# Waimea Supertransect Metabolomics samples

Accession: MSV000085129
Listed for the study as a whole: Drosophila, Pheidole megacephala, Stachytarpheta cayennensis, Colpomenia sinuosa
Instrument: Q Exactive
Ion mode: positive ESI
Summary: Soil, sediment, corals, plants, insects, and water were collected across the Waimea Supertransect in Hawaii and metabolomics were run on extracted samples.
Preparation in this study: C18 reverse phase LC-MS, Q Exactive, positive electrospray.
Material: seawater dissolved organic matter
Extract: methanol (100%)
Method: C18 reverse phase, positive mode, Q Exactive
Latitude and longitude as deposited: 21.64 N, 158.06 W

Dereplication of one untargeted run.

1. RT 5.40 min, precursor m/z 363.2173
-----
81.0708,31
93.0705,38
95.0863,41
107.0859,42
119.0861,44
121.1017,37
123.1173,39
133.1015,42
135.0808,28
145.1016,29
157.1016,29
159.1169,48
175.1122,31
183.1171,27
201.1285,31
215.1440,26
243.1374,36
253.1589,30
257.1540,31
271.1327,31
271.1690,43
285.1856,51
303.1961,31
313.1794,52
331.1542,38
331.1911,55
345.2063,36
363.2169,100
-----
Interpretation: Composition C21H31O5+; not identified further. Confidence 0.99.
Candidates for C21H30O5 [M+H]+, with the chance of each: 15% ludongnin G, COC1OCC2(C)CCCC3(COC(=O)C45CC(CCC43)C(C)C5=O)C12 | 85% not listed
Peak formulas, by exact mass: 363.2169: C21H31O5+ precursor | 345.2063: C21H29O4+ (loss of H2O) | 331.1911: C20H27O4+ (loss of CH4O) | 303.1961: C19H27O3+ (loss of C2H4O2) | 285.1856: C19H25O2+ (loss of C2H6O3) | 257.1540: C17H21O2+ | 253.1589: C18H21O+ | 215.1440: C15H19O+ | 201.1285: C14H17O+ | 183.1171: C14H15+ | 175.1122: C12H15O+ | 159.1169: C12H15+ | 157.1016: C12H13+ | 145.1016: C11H13+ | 135.0808: C9H11O+ | 133.1015: C10H13+ | 123.1173: C9H15+ | 121.1017: C9H13+ | 119.0861: C9H11+ | 107.0859: C8H11+ | 95.0863: C7H11+ | 93.0705: C7H9+ | 81.0708: C6H9+

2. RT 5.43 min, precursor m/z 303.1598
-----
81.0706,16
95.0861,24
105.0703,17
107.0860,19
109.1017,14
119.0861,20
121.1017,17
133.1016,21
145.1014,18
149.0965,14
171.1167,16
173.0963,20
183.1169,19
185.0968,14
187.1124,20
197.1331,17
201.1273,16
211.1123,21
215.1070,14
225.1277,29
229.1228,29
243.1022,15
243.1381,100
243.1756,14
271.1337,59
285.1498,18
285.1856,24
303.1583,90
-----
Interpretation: No confident match or formula.

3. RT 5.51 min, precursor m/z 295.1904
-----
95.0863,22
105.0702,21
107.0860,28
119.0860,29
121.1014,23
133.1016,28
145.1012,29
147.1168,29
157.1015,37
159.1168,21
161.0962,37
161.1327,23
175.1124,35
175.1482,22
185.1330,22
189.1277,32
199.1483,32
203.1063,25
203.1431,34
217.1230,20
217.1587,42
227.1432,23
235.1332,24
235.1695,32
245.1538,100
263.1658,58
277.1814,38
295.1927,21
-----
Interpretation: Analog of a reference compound (COC(=O)C1=CC(O)C23OOC1CC2(C)CCC3C(C)C); mass difference -1.9793, +CH2 -O. Likely C17H26O4, observed as [M+H]+. The link is tentative.
Peak formulas, by exact mass: 295.1927: C17H27O4+ precursor | 277.1814: C17H25O3+ (loss of H2O) | 263.1658: C16H23O3+ (loss of CH4O) | 245.1538: C16H21O2+ (loss of CH6O2) | 227.1432: C16H19O+ (loss of CH8O3) | 217.1587: C15H21O+ (loss of C2H6O3) | 203.1431: C14H19O+ (loss of C3H8O3) | 199.1483: C15H19+ (loss of C2H8O4) | 185.1330: C14H17+ | 175.1482: C13H19+ | 175.1124: C12H15O+ | 161.1327: C12H17+ | 161.0962: C11H13O+ | 159.1168: C12H15+ | 157.1015: C12H13+ | 147.1168: C11H15+ | 145.1012: C11H13+ | 133.1016: C10H13+ | 121.1014: C9H13+ | 119.0860: C9H11+ | 107.0860: C8H11+ | 105.0702: C8H9+ | 95.0863: C7H11+

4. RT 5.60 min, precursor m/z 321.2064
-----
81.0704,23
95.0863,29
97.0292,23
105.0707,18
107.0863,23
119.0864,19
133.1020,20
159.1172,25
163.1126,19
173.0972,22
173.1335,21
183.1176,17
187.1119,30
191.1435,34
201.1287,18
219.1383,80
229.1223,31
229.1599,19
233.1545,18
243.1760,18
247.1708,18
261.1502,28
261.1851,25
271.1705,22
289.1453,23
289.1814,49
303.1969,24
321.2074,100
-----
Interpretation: Composition C19H29O4+; not identified further. Confidence 1.00.
Peak formulas, by exact mass: 321.2074: C19H29O4+ precursor | 303.1969: C19H27O3+ (loss of H2O) | 289.1814: C18H25O3+ (loss of CH4O) | 271.1705: C18H23O2+ (loss of CH6O2) | 261.1851: C17H25O2+ (loss of C2H4O2) | 261.1502: C16H21O3+ (loss of C3H8O) | 247.1708: C16H23O2+ (loss of C3H6O2) | 243.1760: C17H23O+ (loss of C2H6O3) | 233.1545: C15H21O2+ (loss of C4H8O2) | 229.1599: C16H21O+ (loss of C3H8O3) | 219.1383: C14H19O2+ | 201.1287: C14H17O+ | 191.1435: C13H19O+ | 187.1119: C13H15O+ | 173.1335: C13H17+ | 173.0972: C12H13O+ | 163.1126: C11H15O+ | 159.1172: C12H15+ | 133.1020: C10H13+ | 119.0864: C9H11+ | 107.0863: C8H11+ | 105.0707: C8H9+ | 97.0292: C5H5O2+ | 95.0863: C7H11+ | 81.0704: C6H9+

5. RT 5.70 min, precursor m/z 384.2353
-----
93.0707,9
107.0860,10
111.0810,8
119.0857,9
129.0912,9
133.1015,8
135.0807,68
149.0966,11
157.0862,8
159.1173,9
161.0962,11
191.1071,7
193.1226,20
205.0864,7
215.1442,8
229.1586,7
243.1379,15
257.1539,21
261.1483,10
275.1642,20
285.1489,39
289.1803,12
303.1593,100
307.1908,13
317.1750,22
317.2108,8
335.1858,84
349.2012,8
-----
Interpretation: Likely formula C20H30O6 ([M+NH4]+, ion C20H34NO6+). Confidence 0.97.
Peak formulas, by exact mass: 349.2012: C20H29O5+ (loss of H2O + NH3) | 335.1858: C19H27O5+ (loss of CH7NO) | 317.1750: C19H25O4+ (loss of CH9NO2) | 307.1908: C18H27O4+ (loss of C2H7NO2) | 303.1593: C18H23O4+ (loss of C2H11NO2) | 289.1803: C18H25O3+ (loss of C2H9NO3) | 285.1489: C18H21O3+ (loss of C2H13NO3) | 275.1642: C17H23O3+ | 257.1539: C17H21O2+ | 205.0864: C12H13O3+ | 193.1226: C12H17O2+ | 191.1071: C12H15O2+ | 161.0962: C11H13O+ | 159.1173: C12H15+ | 157.0862: C8H13O3+ | 149.0966: C10H13O+ | 135.0807: C9H11O+ | 133.1015: C10H13+ | 129.0912: C7H13O2+ | 119.0857: C9H11+ | 111.0810: C7H11O+ | 107.0860: C8H11+ | 93.0707: C7H9+

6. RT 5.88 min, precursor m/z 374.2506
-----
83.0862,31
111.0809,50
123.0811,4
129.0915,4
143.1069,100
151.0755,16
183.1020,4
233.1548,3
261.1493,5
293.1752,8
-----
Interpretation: Not annotated.

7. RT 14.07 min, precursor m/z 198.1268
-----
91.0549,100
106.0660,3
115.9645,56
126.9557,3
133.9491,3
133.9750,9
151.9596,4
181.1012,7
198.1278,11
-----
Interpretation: Composition C14H16N+; not identified further. Class: Benzene and substituted derivatives. Confidence 1.00.
Peak formulas, by exact mass: 198.1278: C14H16N+ precursor | 181.1012: C14H13+ (loss of NH3) | 91.0549: C7H7+
